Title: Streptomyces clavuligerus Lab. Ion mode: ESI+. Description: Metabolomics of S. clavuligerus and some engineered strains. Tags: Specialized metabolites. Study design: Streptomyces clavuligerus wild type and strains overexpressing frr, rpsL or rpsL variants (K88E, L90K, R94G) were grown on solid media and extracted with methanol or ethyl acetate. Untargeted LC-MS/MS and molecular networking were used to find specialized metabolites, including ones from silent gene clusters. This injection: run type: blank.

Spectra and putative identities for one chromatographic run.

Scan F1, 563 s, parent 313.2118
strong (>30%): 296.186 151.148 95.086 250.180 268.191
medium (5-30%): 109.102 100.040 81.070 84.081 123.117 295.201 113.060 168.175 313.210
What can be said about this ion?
The ion is C16H29N2O4+.
Peak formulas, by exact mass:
  m/z 81.070 C6H9+
  m/z 84.081 C5H10N+
  m/z 95.086 C7H11+
  m/z 100.040 C4H6NO2+
  m/z 109.102 C8H13+
  m/z 113.060 C6H9O2+
  m/z 123.117 C9H15+
  m/z 151.148 C11H19+
  m/z 168.175 C11H22N+
  m/z 250.180 C15H24NO2+
  m/z 268.191 C15H26NO3+
  m/z 295.201 C16H27N2O3+
  m/z 296.186 C16H26NO4+
  m/z 313.210 precursor

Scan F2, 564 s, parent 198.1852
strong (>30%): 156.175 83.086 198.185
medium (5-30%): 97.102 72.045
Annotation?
C12H24NO+; most likely C12H23NO as [M+H]+. No structure assigned.
Peak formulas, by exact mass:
  m/z 72.045 C3H6NO+
  m/z 83.086 C6H11+
  m/z 97.102 C7H13+
  m/z 156.175 C10H22N+
  m/z 198.185 precursor

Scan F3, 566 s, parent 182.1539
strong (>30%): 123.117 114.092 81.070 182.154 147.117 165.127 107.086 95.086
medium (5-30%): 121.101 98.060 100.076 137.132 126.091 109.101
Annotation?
The ion is C11H20NO+.
Peak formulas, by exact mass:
  m/z 81.070 C6H9+
  m/z 95.086 C7H11+
  m/z 98.060 C5H8NO+
  m/z 100.076 C5H10NO+
  m/z 107.086 C8H11+
  m/z 109.101 C8H13+
  m/z 114.092 C6H12NO+
  m/z 121.101 C9H13+
  m/z 123.117 C9H15+
  m/z 126.091 C7H12NO+
  m/z 137.132 C10H17+
  m/z 147.117 C11H15+
  m/z 165.127 C11H17O+
  m/z 182.154 precursor

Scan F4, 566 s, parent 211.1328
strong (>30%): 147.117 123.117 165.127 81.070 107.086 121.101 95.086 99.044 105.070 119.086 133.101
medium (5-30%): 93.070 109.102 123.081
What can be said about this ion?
The ion is C12H19O3+.
Peak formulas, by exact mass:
  m/z 81.070 C6H9+
  m/z 93.070 C7H9+
  m/z 95.086 C7H11+
  m/z 99.044 C5H7O2+
  m/z 105.070 C8H9+
  m/z 107.086 C8H11+
  m/z 109.102 C8H13+
  m/z 119.086 C9H11+
  m/z 121.101 C9H13+
  m/z 123.081 C8H11O+
  m/z 123.117 C9H15+
  m/z 133.101 C10H13+
  m/z 147.117 C11H15+
  m/z 165.127 C11H17O+

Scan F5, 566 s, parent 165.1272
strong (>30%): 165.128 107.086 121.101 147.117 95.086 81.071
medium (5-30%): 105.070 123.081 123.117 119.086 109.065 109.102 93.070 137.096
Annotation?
The ion is C11H17O+. Class: Organooxygen compounds.
Peak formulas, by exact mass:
  m/z 81.071 C6H9+
  m/z 93.070 C7H9+
  m/z 95.086 C7H11+
  m/z 105.070 C8H9+
  m/z 107.086 C8H11+
  m/z 109.065 C7H9O+
  m/z 109.102 C8H13+
  m/z 119.086 C9H11+
  m/z 121.101 C9H13+
  m/z 123.081 C8H11O+
  m/z 123.117 C9H15+
  m/z 137.096 C9H13O+
  m/z 147.117 C11H15+
  m/z 165.128 precursor

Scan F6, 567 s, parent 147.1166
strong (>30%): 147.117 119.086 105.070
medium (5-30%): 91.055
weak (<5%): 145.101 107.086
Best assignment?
The ion is C11H15+.
Peak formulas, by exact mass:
  m/z 91.055 C7H7+
  m/z 105.070 C8H9+
  m/z 107.086 C8H11+
  m/z 119.086 C9H11+
  m/z 147.117 precursor

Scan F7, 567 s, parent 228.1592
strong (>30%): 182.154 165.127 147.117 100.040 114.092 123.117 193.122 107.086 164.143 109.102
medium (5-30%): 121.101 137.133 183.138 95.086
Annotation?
The ion is C12H22NO3+.
Peak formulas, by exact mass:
  m/z 95.086 C7H11+
  m/z 100.040 C4H6NO2+
  m/z 107.086 C8H11+
  m/z 109.102 C8H13+
  m/z 114.092 C6H12NO+
  m/z 121.101 C9H13+
  m/z 123.117 C9H15+
  m/z 137.133 C10H17+
  m/z 147.117 C11H15+
  m/z 164.143 C11H18N+
  m/z 165.127 C11H17O+
  m/z 182.154 C11H20NO+
  m/z 183.138 C11H19O2+
  m/z 193.122 C12H17O2+

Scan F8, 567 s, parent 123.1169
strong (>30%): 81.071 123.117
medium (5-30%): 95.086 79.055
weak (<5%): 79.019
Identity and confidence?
The ion is C9H15+. May be an in-source fragment of F3.
Peak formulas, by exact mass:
  m/z 79.055 C6H7+
  m/z 81.071 C6H9+
  m/z 95.086 C7H11+
  m/z 123.117 precursor

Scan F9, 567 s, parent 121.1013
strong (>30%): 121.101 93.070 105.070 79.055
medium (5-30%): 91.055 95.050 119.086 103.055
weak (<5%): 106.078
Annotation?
The ion is C9H13+. Co-elutes with F3, which gives this ion as a fragment: possibly formed in the source.
Peak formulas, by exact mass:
  m/z 79.055 C6H7+
  m/z 91.055 C7H7+
  m/z 93.070 C7H9+
  m/z 105.070 C8H9+
  m/z 121.101 precursor

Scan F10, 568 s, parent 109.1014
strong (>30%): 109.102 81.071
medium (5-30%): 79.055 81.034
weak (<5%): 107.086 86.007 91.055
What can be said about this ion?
The ion is C8H13+.
Peak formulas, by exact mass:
  m/z 79.055 C6H7+
  m/z 81.071 C6H9+
  m/z 109.102 precursor

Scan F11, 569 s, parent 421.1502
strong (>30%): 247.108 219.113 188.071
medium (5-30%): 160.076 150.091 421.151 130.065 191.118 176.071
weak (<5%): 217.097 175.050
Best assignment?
[M+H]+ of C22H20N4O5; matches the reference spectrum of CN1C(=O)C(Cc2c[nH]c3cccc([N+](=O)[O-])c23)N(C)C(=O)C1=Cc1cccc(O)c1.
Peak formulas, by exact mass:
  m/z 130.065 C9H8N+ indolylmethyl (quinolinium)
  m/z 150.091 C9H12NO+
  m/z 160.076 C10H10NO+
  m/z 175.050 C9H7N2O2+
  m/z 176.071 C10H10NO2+
  m/z 188.071 C11H10NO2+
  m/z 191.118 C11H15N2O+
  m/z 217.097 C12H13N2O2+
  m/z 219.113 C12H15N2O2+
  m/z 247.108 C13H15N2O3+
  m/z 421.151 precursor

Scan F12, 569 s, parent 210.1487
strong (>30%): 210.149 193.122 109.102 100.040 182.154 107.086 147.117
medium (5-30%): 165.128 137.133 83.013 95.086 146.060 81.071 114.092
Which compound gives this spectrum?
The ion is C12H20NO2+.
Peak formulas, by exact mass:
  m/z 81.071 C6H9+
  m/z 83.013 C4H3O2+
  m/z 95.086 C7H11+
  m/z 100.040 C4H6NO2+
  m/z 107.086 C8H11+
  m/z 109.102 C8H13+
  m/z 114.092 C6H12NO+
  m/z 137.133 C10H17+
  m/z 147.117 C11H15+
  m/z 165.128 C11H17O+
  m/z 182.154 C11H20NO+
  m/z 193.122 C12H17O2+
  m/z 210.149 precursor

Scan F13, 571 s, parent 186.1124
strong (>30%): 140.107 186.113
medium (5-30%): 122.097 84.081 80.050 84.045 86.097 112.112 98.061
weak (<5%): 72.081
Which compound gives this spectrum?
The ion is C9H16NO3+. Class: Carboxylic acids and derivatives.
Peak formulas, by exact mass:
  m/z 72.081 C4H10N+
  m/z 80.050 C5H6N+
  m/z 84.045 C4H6NO+
  m/z 84.081 C5H10N+
  m/z 86.097 C5H12N+
  m/z 98.061 C5H8NO+
  m/z 112.112 C7H14N+
  m/z 122.097 C8H12N+
  m/z 140.107 C8H14NO+
  m/z 186.113 precursor

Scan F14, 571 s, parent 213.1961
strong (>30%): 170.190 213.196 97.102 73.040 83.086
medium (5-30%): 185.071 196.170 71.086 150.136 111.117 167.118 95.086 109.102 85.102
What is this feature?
C12H25N2O+; most likely C12H24N2O as [M+H]+. No structure assigned.
Structure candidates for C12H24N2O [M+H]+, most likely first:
  C=CCCCCCCCCCNC(N)=O (in silico): 17%
  not listed: 83%
Peak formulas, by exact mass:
  m/z 71.086 C5H11+
  m/z 73.040 C2H5N2O+
  m/z 83.086 C6H11+
  m/z 85.102 C6H13+
  m/z 95.086 C7H11+
  m/z 97.102 C7H13+
  m/z 109.102 C8H13+
  m/z 111.117 C8H15+
  m/z 170.190 C11H24N+
  m/z 196.170 C12H22NO+
  m/z 213.196 precursor

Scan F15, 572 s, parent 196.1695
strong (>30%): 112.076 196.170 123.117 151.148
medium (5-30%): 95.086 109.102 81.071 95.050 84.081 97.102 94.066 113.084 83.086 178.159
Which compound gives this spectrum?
The ion is C12H22NO+.
Peak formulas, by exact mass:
  m/z 81.071 C6H9+
  m/z 83.086 C6H11+
  m/z 84.081 C5H10N+
  m/z 94.066 C6H8N+
  m/z 95.050 C6H7O+
  m/z 95.086 C7H11+
  m/z 97.102 C7H13+
  m/z 109.102 C8H13+
  m/z 112.076 C6H10NO+
  m/z 123.117 C9H15+
  m/z 151.148 C11H19+
  m/z 178.159 C12H20N+
  m/z 196.170 precursor

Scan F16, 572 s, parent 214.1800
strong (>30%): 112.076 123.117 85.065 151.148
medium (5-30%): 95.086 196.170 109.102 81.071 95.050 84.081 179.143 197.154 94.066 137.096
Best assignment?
The ion is C12H24NO2+.
Peak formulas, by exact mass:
  m/z 81.071 C6H9+
  m/z 84.081 C5H10N+
  m/z 85.065 C5H9O+
  m/z 94.066 C6H8N+
  m/z 95.050 C6H7O+
  m/z 95.086 C7H11+
  m/z 109.102 C8H13+
  m/z 112.076 C6H10NO+
  m/z 123.117 C9H15+
  m/z 137.096 C9H13O+
  m/z 151.148 C11H19+
  m/z 179.143 C12H19O+
  m/z 196.170 C12H22NO+
  m/z 197.154 C12H21O2+

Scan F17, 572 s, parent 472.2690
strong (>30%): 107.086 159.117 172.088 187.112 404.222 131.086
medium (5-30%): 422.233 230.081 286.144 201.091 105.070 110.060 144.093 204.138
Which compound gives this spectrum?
The ion is C27H38NO6+.
Peak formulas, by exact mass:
  m/z 105.070 C8H9+
  m/z 107.086 C8H11+
  m/z 110.060 C6H8NO+
  m/z 131.086 C10H11+
  m/z 144.093 C11H12+•
  m/z 159.117 C12H15+
  m/z 172.088 C12H12O+•
  m/z 187.112 C13H15O+
  m/z 201.091 C13H13O2+
  m/z 204.138 C13H18NO+
  m/z 230.081 C13H12NO3+
  m/z 286.144 C17H20NO3+
  m/z 404.222 C26H30NO3+
  m/z 422.233 C26H32NO4+

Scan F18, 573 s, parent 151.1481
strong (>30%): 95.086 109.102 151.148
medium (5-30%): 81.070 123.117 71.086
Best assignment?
The ion is C11H19+. May be an in-source fragment of F15.
Peak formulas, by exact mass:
  m/z 71.086 C5H11+
  m/z 81.070 C6H9+
  m/z 95.086 C7H11+
  m/z 109.102 C8H13+
  m/z 123.117 C9H15+
  m/z 151.148 precursor

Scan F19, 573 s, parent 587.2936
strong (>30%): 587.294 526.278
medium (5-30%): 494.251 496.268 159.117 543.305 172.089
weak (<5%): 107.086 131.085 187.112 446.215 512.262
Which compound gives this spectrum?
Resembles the [M+Na]+ spectrum of Geldanamycin (COc1c(O)cc2c(O)c1C=C(C)CC(OC)C(O)C(C)C=C(C)C(OC(N)=O)C(OC)C=CC=C(C)C(=O)N2, m/z 583.2626); the precursor differs by +H4. 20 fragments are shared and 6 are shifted. Ion C29H44N2NaO9+, neutral C29H44N2O9. Likely change: four more hydrogens. The formula is firmer than the structure.
Peak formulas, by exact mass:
  m/z 107.086 C8H11+
  m/z 131.085 C10H11+
  m/z 159.117 C12H15+
  m/z 187.112 C13H15O+
  m/z 446.215 C22H33NNaO7+
  m/z 494.251 C27H37NNaO6+
  m/z 496.268 C27H39NNaO6+
  m/z 512.262 C27H39NNaO7+
  m/z 526.278 C28H41NNaO7+
  m/z 543.305 C28H44N2NaO7+
  m/z 587.294 precursor

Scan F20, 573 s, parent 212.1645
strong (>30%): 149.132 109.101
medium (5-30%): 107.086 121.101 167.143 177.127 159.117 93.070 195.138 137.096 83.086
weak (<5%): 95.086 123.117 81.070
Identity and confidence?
The ion is C12H22NO2+.
Peak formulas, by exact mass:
  m/z 81.070 C6H9+
  m/z 83.086 C6H11+
  m/z 93.070 C7H9+
  m/z 95.086 C7H11+
  m/z 107.086 C8H11+
  m/z 109.101 C8H13+
  m/z 121.101 C9H13+
  m/z 123.117 C9H15+
  m/z 137.096 C9H13O+
  m/z 149.132 C11H17+
  m/z 159.117 C12H15+
  m/z 167.143 C11H19O+
  m/z 177.127 C12H17O+
  m/z 195.138 C12H19O2+

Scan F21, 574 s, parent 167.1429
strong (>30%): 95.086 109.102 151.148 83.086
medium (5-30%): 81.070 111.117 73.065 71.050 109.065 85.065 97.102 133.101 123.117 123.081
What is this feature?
The ion is C11H19O+. May be an in-source fragment of F20.
Peak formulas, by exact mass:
  m/z 71.050 C4H7O+
  m/z 73.065 C4H9O+
  m/z 81.070 C6H9+
  m/z 83.086 C6H11+
  m/z 85.065 C5H9O+
  m/z 95.086 C7H11+
  m/z 97.102 C7H13+
  m/z 109.065 C7H9O+
  m/z 109.102 C8H13+
  m/z 111.117 C8H15+
  m/z 123.081 C8H11O+
  m/z 123.117 C9H15+
  m/z 133.101 C10H13+

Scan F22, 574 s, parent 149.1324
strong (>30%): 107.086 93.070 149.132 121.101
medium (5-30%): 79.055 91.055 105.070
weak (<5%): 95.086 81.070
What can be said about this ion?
The ion is C11H17+.
Peak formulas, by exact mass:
  m/z 79.055 C6H7+
  m/z 81.070 C6H9+
  m/z 91.055 C7H7+
  m/z 93.070 C7H9+
  m/z 95.086 C7H11+
  m/z 105.070 C8H9+
  m/z 107.086 C8H11+
  m/z 121.101 C9H13+
  m/z 149.132 precursor

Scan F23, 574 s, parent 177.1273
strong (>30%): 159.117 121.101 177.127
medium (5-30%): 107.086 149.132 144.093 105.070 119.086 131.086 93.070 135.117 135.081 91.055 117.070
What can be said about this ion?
The ion is C12H17O+.
Peak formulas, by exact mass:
  m/z 91.055 C7H7+
  m/z 93.070 C7H9+
  m/z 105.070 C8H9+
  m/z 107.086 C8H11+
  m/z 117.070 C9H9+
  m/z 119.086 C9H11+
  m/z 121.101 C9H13+
  m/z 131.086 C10H11+
  m/z 135.081 C9H11O+
  m/z 135.117 C10H15+
  m/z 144.093 C11H12+•
  m/z 149.132 C11H17+
  m/z 159.117 C12H15+
  m/z 177.127 precursor

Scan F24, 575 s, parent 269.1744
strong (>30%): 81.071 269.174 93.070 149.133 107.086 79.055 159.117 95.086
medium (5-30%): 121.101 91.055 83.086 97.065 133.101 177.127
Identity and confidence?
The ion is C15H25O4+.
Peak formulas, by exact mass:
  m/z 79.055 C6H7+
  m/z 81.071 C6H9+
  m/z 83.086 C6H11+
  m/z 91.055 C7H7+
  m/z 93.070 C7H9+
  m/z 95.086 C7H11+
  m/z 97.065 C6H9O+
  m/z 107.086 C8H11+
  m/z 121.101 C9H13+
  m/z 133.101 C10H13+
  m/z 149.133 C11H17+
  m/z 159.117 C12H15+
  m/z 177.127 C12H17O+
  m/z 269.174 precursor

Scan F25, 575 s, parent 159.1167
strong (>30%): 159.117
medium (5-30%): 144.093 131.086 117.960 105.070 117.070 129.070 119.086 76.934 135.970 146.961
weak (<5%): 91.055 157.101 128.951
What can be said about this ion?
The ion is C12H15+.
Peak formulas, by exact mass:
  m/z 91.055 C7H7+
  m/z 105.070 C8H9+
  m/z 117.070 C9H9+
  m/z 119.086 C9H11+
  m/z 129.070 C10H9+
  m/z 131.086 C10H11+
  m/z 144.093 C11H12+•
  m/z 159.117 precursor

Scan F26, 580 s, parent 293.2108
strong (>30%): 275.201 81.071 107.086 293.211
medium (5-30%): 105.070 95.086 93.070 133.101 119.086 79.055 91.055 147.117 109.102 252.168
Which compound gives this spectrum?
The ion is C18H29O3+. Class: Fatty Acyls.
Peak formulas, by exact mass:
  m/z 79.055 C6H7+
  m/z 81.071 C6H9+
  m/z 91.055 C7H7+
  m/z 93.070 C7H9+
  m/z 95.086 C7H11+
  m/z 105.070 C8H9+
  m/z 107.086 C8H11+
  m/z 109.102 C8H13+
  m/z 119.086 C9H11+
  m/z 133.101 C10H13+
  m/z 147.117 C11H15+
  m/z 275.201 C18H27O2+
  m/z 293.211 precursor

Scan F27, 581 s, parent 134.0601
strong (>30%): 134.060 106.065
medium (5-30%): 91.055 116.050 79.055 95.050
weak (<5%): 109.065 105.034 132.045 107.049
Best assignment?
The ion is C8H8NO+.
Structure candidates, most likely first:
  Isoindolin-1-one, OC1=NCc2ccccc21 as [M+H]+: 24%
  2-Oxindole, O=C1Cc2ccccc2N1 as [M+H]+: 7%
  N-Methylanthranilic Acid, CNc1ccccc1C(=O)O as [M+H-H2O]+: 5%
  not listed: 64%
Peak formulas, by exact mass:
  m/z 79.055 C6H7+
  m/z 91.055 C7H7+
  m/z 95.050 C6H7O+
  m/z 105.034 C7H5O+
  m/z 106.065 C7H8N+
  m/z 107.049 C7H7O+
  m/z 116.050 C8H6N+
  m/z 134.060 precursor

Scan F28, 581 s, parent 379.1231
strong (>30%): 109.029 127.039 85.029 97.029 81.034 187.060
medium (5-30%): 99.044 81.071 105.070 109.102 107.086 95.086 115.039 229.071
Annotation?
The ion is C15H23O11+.
Peak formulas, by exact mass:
  m/z 81.034 C5H5O+
  m/z 81.071 C6H9+
  m/z 85.029 C4H5O2+
  m/z 95.086 C7H11+
  m/z 97.029 C5H5O2+
  m/z 99.044 C5H7O2+
  m/z 105.070 C8H9+
  m/z 107.086 C8H11+
  m/z 109.029 C6H5O2+
  m/z 109.102 C8H13+
  m/z 115.039 C5H7O3+
  m/z 127.039 C6H7O3+
  m/z 187.060 C8H11O5+
  m/z 229.071 C10H13O6+

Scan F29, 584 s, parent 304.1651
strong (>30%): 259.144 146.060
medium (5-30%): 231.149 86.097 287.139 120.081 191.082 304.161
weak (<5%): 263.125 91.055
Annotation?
C16H22N3O3+; most likely C16H21N3O3 as [M+H]+. No structure assigned. Class: Carboxylic acids and derivatives.
Peak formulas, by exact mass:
  m/z 86.097 C5H12N+
  m/z 91.055 C7H7+
  m/z 120.081 C8H10N+
  m/z 146.060 C9H8NO+
  m/z 191.082 C10H11N2O2+
  m/z 231.149 C14H19N2O+
  m/z 259.144 C15H19N2O2+
  m/z 287.139 C16H19N2O3+

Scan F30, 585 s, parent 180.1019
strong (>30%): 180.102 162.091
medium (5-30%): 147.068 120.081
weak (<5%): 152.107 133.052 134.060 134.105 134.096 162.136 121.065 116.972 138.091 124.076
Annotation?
C10H14NO2+; most likely C10H13NO2 as [M+H]+. No structure assigned.
Peak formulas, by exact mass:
  m/z 120.081 C8H10N+
  m/z 121.065 C8H9O+
  m/z 124.076 C7H10NO+
  m/z 133.052 C8H7NO+•
  m/z 134.060 C8H8NO+
  m/z 134.096 C9H12N+
  m/z 138.091 C8H12NO+
  m/z 147.068 C9H9NO+•
  m/z 152.107 C9H14NO+
  m/z 162.091 C10H12NO+
  m/z 180.102 precursor
